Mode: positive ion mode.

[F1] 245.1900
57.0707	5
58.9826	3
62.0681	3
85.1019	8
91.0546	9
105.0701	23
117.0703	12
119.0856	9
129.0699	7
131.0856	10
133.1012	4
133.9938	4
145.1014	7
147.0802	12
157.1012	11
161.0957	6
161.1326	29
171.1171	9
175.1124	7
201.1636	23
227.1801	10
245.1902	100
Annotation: Composition C17H25O+; not identified further. RT 348 s.
Ranked candidates for C17H26O2 [M+H-H2O]+: 5-(4-hexylphenyl)pentanoic acid, CCCCCCc1ccc(CCCCC(=O)O)cc1 6% | 6-(4-pentylphenyl)hexanoic acid, CCCCCc1ccc(CCCCCC(=O)O)cc1 5% | none of these 89%
Fragment ions: 245.1902 precursor | 227.1801 C17H23+ loss of H2O | 201.1636 C15H21+ loss of C2H4O | 175.1124 C12H15O+ loss of C5H10 | 171.1171 C13H15+ loss of C4H10O | 161.1326 C12H17+ loss of C5H8O | 161.0957 C11H13O+ loss of C6H12 | 157.1012 C12H13+ loss of C5H12O | 147.0802 C10H11O+ loss of C7H14 | 145.1014 C11H13+ | 133.1012 C10H13+ | 131.0856 C10H11+ | 129.0699 C10H9+ | 119.0856 C9H11+ | 117.0703 C9H9+ | 105.0701 C8H9+ | 91.0546 C7H7+ | 85.1019 C6H13+ | 57.0707 C4H9+

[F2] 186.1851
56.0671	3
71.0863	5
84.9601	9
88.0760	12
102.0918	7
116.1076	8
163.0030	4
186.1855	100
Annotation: Ion C11H24NO+, likely [M+H]+ of C11H23NO; structure open. RT 334 s.
Ranked candidates for C11H23NO [M+H]+: N-methyldecanamide, CCCCCCCCCC(=O)NC 7% | undecanamide, CCCCCCCCCCC(N)=O 7% | none of these 86%
Fragment ions: 186.1855 precursor | 116.1076 C6H14NO+ loss of C5H10 | 102.0918 C5H12NO+ loss of C6H12 | 88.0760 C4H10NO+ loss of C7H14 | 71.0863 C5H11+

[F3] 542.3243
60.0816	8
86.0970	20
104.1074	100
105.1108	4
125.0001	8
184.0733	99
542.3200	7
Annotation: Lipid: LPC 20:5 (C28H48NO7P, [M+H]+). Double-bond position and branching are not determined. RT 312 s.
Fragment ions: 542.3200 precursor | 184.0733 C5H15NO4P+ | 125.0001 C2H6O4P+ | 104.1074 C5H14NO+ | 86.0970 C5H12N+ | 60.0816 C3H10N+

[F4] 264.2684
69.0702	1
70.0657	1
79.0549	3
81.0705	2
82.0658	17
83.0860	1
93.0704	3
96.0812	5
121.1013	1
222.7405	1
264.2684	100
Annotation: Composition C18H34N+; not identified further. RT 335 s.
Fragment ions: 264.2684 precursor | 121.1013 C9H13+ | 96.0812 C6H10N+ | 93.0704 C7H9+ | 83.0860 C6H11+ | 82.0658 C5H8N+ | 81.0705 C6H9+ | 79.0549 C6H7+ | 70.0657 C4H8N+ | 69.0702 C5H9+

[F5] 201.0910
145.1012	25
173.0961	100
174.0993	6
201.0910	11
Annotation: Composition C13H13O2+; not identified further. RT 350 s.
Fragment ions: 201.0910 precursor | 173.0961 C12H13O+ loss of CO | 145.1012 C11H13+ loss of C2O2

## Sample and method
Organism or sample type: Rattus norvegicus
Mass spectrometer: Q Exactive
Sleep: ad libitum
Method: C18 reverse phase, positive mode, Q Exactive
Latitude and longitude as deposited: 42.06 N, 87.67 W
Material: blood plasma
Extract: methanol-water methanol-water (4:1)
Strain: Sprague Dawley
Time: time point 4
Treatment: control diet
Data set: ONR Primary - Stool and Plasma
